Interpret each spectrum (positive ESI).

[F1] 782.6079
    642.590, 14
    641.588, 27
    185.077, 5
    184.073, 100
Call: Ion formula C45H85NO7P+; adduct and structure open. Likely class: Glycerophospholipids. (p = 0.96). RT = 10.9 min.
Peaks: 184.073 C5H15NO4P+; 641.588 C43H77O3+; 642.590 C39H81NO3P+

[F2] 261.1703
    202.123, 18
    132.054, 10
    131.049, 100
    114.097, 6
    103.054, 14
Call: Likely formula C14H20N4O ([M+H]+, ion C14H21N4O+). Likely class: Cinnamic acids and derivatives. (p = 0.96). RT = 3.1 min.
Candidates for C14H20N4O [M+H]+, with the chance of each: 23% N-[4-(diaminomethylideneamino)butyl]-3-phenylprop-2-enamide, N=C(N)NCCCCNC(=O)C=Cc1ccccc1 (in silico); 77% not listed
Peaks: 103.054 C8H7+; 131.049 C9H7O+; 202.123 C13H16NO+ loss of CH5N3

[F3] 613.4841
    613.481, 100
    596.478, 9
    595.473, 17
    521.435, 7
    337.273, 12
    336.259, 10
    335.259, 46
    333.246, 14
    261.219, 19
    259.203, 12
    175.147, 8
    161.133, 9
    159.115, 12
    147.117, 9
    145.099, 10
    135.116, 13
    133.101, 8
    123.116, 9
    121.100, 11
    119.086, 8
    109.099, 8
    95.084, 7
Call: Likely formula C39H64O5 ([M+H]+, ion C39H65O5+). (p = 0.96). RT = 9.6 min.
Peaks: 95.084 C7H11+; 119.086 C9H11+; 121.100 C9H13+; 123.116 C9H15+; 133.101 C10H13+; 135.116 C10H15+; 147.117 C11H15+; 159.115 C12H15+; 161.133 C12H17+; 175.147 C13H19+; 259.203 C18H27O+; 261.219 C18H29O+; 335.259 C21H35O3+; 337.273 C21H37O3+; 521.435 C36H57O2+ loss of C3H8O3; 595.473 C39H63O4+ loss of H2O; 613.481 C39H65O5+ precursor

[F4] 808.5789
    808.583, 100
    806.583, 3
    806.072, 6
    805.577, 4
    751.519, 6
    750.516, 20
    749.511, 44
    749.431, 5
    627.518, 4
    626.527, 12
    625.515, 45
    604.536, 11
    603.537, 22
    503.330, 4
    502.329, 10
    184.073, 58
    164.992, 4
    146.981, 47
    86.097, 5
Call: Formula only (level 4): C44H84NO8P, [M+Na]+. RT = 7.6 min.
Peaks: 86.097 C5H12N+; 146.981 C2H5NaO4P+; 164.992 C2H7NaO5P+; 749.511 C41H75NaO8P+ loss of C3H9N; 808.583 C44H84NNaO8P+ precursor

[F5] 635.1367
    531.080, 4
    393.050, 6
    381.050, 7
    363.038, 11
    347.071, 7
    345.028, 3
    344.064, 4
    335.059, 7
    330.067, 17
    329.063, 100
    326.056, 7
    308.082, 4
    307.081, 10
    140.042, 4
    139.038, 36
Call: Ion formula C30H28NaO14+; adduct and structure open. (p = 1.00). RT = 1.4 min.
Peaks: 139.038 C7H7O3+; 307.081 C15H15O7+

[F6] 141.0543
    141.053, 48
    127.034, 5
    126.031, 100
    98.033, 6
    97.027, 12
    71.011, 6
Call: Likely formula C7H8O3 ([M+H]+, ion C7H9O3+). Likely class: Pyrans. (p = 0.99). RT = 2.2 min.
Candidates for C7H8O3 [M+H]+, with the chance of each: 47% Ethyl maltol, CCc1occc(=O)c1O; 14% 3-Methoxy-2-methyl-4H-pyran-4-one, COc1c(C)occc1=O; 10% 3-ethyl-5-hydroxypyran-4-one, CCc1cocc(O)c1=O; 29% not listed
Peaks: 71.011 C3H3O2+ loss of C4H6O; 97.027 C5H5O2+ loss of C2H4O; 141.053 C7H9O3+ precursor

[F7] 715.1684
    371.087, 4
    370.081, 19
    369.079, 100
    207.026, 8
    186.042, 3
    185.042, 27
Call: Likely formula C14H18O10 ([2M+Na]+, ion C28H36NaO20+). Another ion of the same compound would help confirm this. (p = 0.90). RT = 0.6 min.
Peaks: 185.042 C6H10NaO5+; 207.026 C8H8NaO5+

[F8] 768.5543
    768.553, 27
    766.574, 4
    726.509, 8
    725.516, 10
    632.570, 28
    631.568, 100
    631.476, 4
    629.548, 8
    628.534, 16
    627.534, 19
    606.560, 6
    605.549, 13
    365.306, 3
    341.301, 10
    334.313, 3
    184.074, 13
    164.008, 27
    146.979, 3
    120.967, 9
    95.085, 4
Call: Ion formula C41H80NNaO8P+; adduct and structure open. Likely class: Glycerophospholipids. (p = 0.93). RT = 10.0 min.
Peaks: 95.085 C7H11+; 120.967 C2H2O4P+; 164.008 C2H8NNaO4P+; 341.301 C21H41O3+; 628.534 C35H76NNaO4P+; 768.553 C41H80NNaO8P+ precursor

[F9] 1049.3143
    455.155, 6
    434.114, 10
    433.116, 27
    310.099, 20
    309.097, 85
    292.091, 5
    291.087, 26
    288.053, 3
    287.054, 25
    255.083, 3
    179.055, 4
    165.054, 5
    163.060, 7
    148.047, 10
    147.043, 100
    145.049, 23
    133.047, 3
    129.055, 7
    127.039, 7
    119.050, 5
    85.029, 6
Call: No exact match. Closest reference: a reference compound, CC1OC(OC2C(Oc3c(-c4ccc(O)cc4)oc4cc(OC5OC(CO)C(O)C(OC6OC(CO)C(O)C(O)C6O)C5OC(=O)C=Cc5ccc(O)cc5)cc(O)c4c3=O)OC(CO)C(O)C2O)C(O)C(O)C1O ([M+H]+ 1065.3082), shifted by -15.9949 (-O). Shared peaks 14, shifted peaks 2. That gives C48H56O26 ([M+H]+). Likely change: one oxygen fewer (a deoxy form). The scaffold is a hypothesis. RT = 4.5 min.
Peaks: 85.029 C4H5O2+; 119.050 C8H7O+; 127.039 C6H7O3+; 129.055 C6H9O3+; 145.049 C6H9O4+; 147.043 C9H7O2+; 165.054 C9H9O3+; 287.054 C15H11O6+; 291.087 C15H15O6+; 309.097 C15H17O7+; 433.116 C14H25O15+

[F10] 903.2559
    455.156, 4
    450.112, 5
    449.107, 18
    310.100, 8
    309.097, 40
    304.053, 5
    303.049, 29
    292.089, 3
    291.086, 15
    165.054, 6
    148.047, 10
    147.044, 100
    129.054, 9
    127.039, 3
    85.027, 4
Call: Ion formula C42H47O22+; adduct and structure open. (p = 0.99). RT = 4.4 min.
Peaks: 85.027 C4H5O2+; 129.054 C6H9O3+; 147.044 C9H7O2+; 165.054 C9H9O3+; 291.086 C15H15O6+; 303.049 C15H11O7+; 309.097 C15H17O7+; 449.107 C21H21O11+

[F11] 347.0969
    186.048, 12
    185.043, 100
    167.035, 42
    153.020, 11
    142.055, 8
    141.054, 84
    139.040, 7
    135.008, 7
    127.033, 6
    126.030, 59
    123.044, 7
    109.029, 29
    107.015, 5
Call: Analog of 1-O-(3,4,5-Trimethoxybenzoyl)-b-D-glucopyranoside (COc1cc(C(=O)OC2OC(CO)C(O)C(O)C2O)cc(OC)c1OC); mass difference -28.0313, -C2H4. 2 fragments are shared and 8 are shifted. Ion C14H19O10+, neutral C14H18O10. Treat the relationship as a lead only. RT = 0.6 min.
Peaks: 109.029 C6H5O2+; 123.044 C7H7O2+; 141.054 C7H9O3+; 167.035 C8H7O4+; 185.043 C8H9O5+

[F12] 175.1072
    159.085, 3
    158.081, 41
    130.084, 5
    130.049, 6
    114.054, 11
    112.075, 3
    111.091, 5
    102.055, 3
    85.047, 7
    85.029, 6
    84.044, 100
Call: [M+H]+, C7H14N2O3, CCNC(=O)CCC(N)C(=O)O, Theanine [level 2] A positional isomer or stereoisomer could give the same spectrum. RT = 0.3 min.
Peaks: 84.044 C4H6NO+ loss of C3H9NO2; 85.029 C4H5O2+ loss of C3H10N2O; 102.055 C4H8NO2+ (*CCC(N)C(=O)O); 111.091 C6H11N2+ loss of CH2O2 + H2O; 112.075 C6H10NO+ loss of CH5NO2; 130.049 C5H8NO3+ loss of C2H7N; 130.084 C6H12NO2+ loss of CH3NO; 158.081 C7H12NO3+ loss of NH3

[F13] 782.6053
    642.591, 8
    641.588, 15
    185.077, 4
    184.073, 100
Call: Ion formula C45H85NO7P+; adduct and structure open. Likely class: Glycerophospholipids. (p = 0.96). RT = 10.4 min.
Peaks: 184.073 C5H15NO4P+; 641.588 C43H77O3+; 642.591 C39H81NO3P+

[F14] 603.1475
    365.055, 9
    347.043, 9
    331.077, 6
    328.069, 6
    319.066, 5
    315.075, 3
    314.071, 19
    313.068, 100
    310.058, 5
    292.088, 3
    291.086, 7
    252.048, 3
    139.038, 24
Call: Ion formula C30H28NaO12+; adduct and structure open. Likely class: Flavonoids. (p = 0.98). RT = 3.1 min.
Peaks: 139.038 C7H7O3+; 291.086 C15H15O6+; 319.066 C12H15O10+

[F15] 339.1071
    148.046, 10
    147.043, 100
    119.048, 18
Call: [M+H]+, C16H18O8, Oc1ccc(C=CC(=O)OC2CC(O)(C(=O)O)CC(O)C2O)cc1, 1,3,4-trihydroxy-5-[(E)-3-(4-hydroxyphenyl)prop-2-enoyl]oxycyclohexane-1-carboxylic acid [level 2] Alternative with the same formula: 4-P-Coumaroylquinic acid (O=C(C=Cc1ccc(O)cc1)OC1C(O)CC(O)(C(=O)O)CC1O). RT = 3.1 min.
Peaks: 119.048 C8H7O+; 147.043 C9H7O2+

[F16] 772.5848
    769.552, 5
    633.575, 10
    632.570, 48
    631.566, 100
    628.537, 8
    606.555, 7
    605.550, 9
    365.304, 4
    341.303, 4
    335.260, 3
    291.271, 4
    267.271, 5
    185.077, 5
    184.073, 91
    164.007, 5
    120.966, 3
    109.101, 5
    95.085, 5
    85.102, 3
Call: Ion formula C43H83NO8P+; adduct and structure open. Likely class: Glycerophospholipids. (p = 0.98). RT = 10.2 min.
Peaks: 95.085 C7H11+; 109.101 C8H13+; 184.073 C5H15NO4P+; 605.550 C39H73O4+; 628.537 C37H75NO4P+; 631.566 C41H75O4+

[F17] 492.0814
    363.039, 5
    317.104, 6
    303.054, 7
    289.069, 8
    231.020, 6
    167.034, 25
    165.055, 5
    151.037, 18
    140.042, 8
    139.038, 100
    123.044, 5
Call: Unknown. RT = 3.7 min

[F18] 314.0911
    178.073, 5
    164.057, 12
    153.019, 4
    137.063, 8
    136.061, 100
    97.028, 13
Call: [M+H]+, C11H15N5O4S, CS(=O)CC1OC(n2cnc3c(N)ncnc32)C(O)C1O, 5'-Deoxy-5'-(methylsulfinyl)adenosine [level 2]. RT = 0.3 min.
Peaks: 97.028 C5H5O2+; 164.057 C6H6N5O+

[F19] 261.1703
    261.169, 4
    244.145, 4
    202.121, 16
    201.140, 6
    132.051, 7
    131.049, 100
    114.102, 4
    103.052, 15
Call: Likely formula C14H20N4O ([M+H]+, ion C14H21N4O+). (p = 0.98). RT = 3.7 min.
Candidates for C14H20N4O [M+H]+, with the chance of each: 23% N-[4-(diaminomethylideneamino)butyl]-3-phenylprop-2-enamide, N=C(N)NCCCCNC(=O)C=Cc1ccccc1 (in silico); 77% not listed
Peaks: 114.102 C5H12N3+; 131.049 C9H7O+; 244.145 C14H18N3O+ loss of NH3; 261.169 C14H21N4O+ precursor

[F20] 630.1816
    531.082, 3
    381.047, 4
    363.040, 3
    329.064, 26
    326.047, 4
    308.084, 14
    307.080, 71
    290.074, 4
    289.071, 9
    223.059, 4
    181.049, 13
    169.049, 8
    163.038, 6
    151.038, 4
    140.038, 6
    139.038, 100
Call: Ion formula C30H32NO14+; adduct and structure open. Likely class: Flavonoids. (p = 0.94). RT = 1.5 min.
Peaks: 139.038 C7H7O3+; 151.038 C8H7O3+; 163.038 C9H7O3+; 169.049 C8H9O4+; 181.049 C9H9O4+; 289.071 C15H13O6+; 307.080 C15H15O7+; 326.047 C13H12NO9+; 329.064 C17H13O7+

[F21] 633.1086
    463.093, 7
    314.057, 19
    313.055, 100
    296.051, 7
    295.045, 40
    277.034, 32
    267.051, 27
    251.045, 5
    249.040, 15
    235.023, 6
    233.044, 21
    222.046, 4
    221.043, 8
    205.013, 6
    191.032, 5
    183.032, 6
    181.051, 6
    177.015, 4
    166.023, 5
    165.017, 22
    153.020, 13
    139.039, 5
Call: Likely formula C28H24O17 ([M+H]+, ion C28H25O17+). (p = 0.96). RT = 1.8 min.
Candidates for C28H24O17 [M+H]+, with the chance of each: 37% O=C(OC1Cc2c(O)cc3c(c2OC1c1cc(O)c(O)c(O)c1)C1(O)C(=O)OC(C(O)CO)C1(O)O3)c1cc(O)c(O)c(O)c1; 3% O=C1OC(C(O)COc2c(O)cc(O)c3c2OC(c2cc(O)c(O)c(O)c2)C(OC(=O)c2cc(O)c(O)c(O)c2)C3)C(O)=C1O; 60% not listed
Peaks: 139.039 C7H7O3+; 165.017 C8H5O4+; 191.032 C10H7O4+; 221.043 C11H9O5+; 233.044 C12H9O5+; 235.023 C11H7O6+; 249.040 C12H9O6+; 267.051 C12H11O7+; 277.034 C13H9O7+; 295.045 C13H11O8+; 313.055 C13H13O9+

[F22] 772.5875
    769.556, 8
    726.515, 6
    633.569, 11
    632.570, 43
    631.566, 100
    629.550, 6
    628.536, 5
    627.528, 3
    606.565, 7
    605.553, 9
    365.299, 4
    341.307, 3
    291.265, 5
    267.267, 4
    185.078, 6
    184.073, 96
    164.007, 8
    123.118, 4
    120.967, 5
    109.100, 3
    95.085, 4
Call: Ion formula C43H83NO8P+; adduct and structure open. Likely class: Glycerophospholipids. (p = 0.98). RT = 9.7 min.
Peaks: 95.085 C7H11+; 120.967 C2H2O4P+; 184.073 C5H15NO4P+; 267.267 C18H35O+; 291.265 C20H35O+; 628.536 C37H75NO4P+; 629.550 C41H73O4+; 631.566 C41H75O4+

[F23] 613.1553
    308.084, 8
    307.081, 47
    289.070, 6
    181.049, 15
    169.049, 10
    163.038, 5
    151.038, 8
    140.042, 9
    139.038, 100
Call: Ion formula C30H29O14+; adduct and structure open. Likely class: Flavonoids. (p = 1.00). RT = 1.4 min.
Candidates for C15H14O7 [2M+H]+, with the chance of each: 30% Epigallocatechin, Oc1cc(O)c2c(c1)OC(c1cc(O)c(O)c(O)c1)C(O)C2; 70% not listed
Peaks: 139.038 C7H7O3+; 151.038 C8H7O3+; 163.038 C9H7O3+; 169.049 C8H9O4+; 181.049 C9H9O4+; 289.070 C15H13O6+; 307.081 C15H15O7+

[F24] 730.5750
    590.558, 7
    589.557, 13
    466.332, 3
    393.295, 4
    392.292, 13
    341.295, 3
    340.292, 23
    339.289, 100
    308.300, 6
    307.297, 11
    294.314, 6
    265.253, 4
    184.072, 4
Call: Likely formula C41H80NO7P ([M+H]+, ion C41H81NO7P+). Likely class: Glycerophospholipids. (p = 0.98). RT = 13.1 min.
Peaks: 294.314 C20H40N+; 307.297 C21H39O+; 339.289 C21H39O3+; 589.557 C39H73O3+; 590.558 C35H77NO3P+

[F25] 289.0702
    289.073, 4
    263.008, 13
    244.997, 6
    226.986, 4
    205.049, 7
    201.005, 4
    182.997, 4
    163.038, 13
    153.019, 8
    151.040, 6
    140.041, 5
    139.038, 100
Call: Ion formula C15H13O6+; adduct and structure open. (p = 1.00). RT = 3.2 min.
Candidates, with the chance of each: 30% Epigallocatechin, Oc1cc(O)c2c(c1)OC(c1cc(O)c(O)c(O)c1)C(O)C2 as [M+H-H2O]+; 5% O=C1C=CC(C2Oc3cc(O)cc(O)c3CC2O)=CC1=O as [M+H]+; 65% not listed
Peaks: 139.038 C7H7O3+; 151.040 C8H7O3+; 153.019 C7H5O4+; 163.038 C9H7O3+; 205.049 C11H9O4+ loss of C4H4O2

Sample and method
Source given for the study: food metagenome
Mass spectrometer: maXis
Study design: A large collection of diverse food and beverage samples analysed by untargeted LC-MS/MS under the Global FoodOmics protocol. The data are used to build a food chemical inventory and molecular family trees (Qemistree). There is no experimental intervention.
Material: milk Oolong
Method: dilution 5x
Dataset: GFOP - subsets - Qemistree
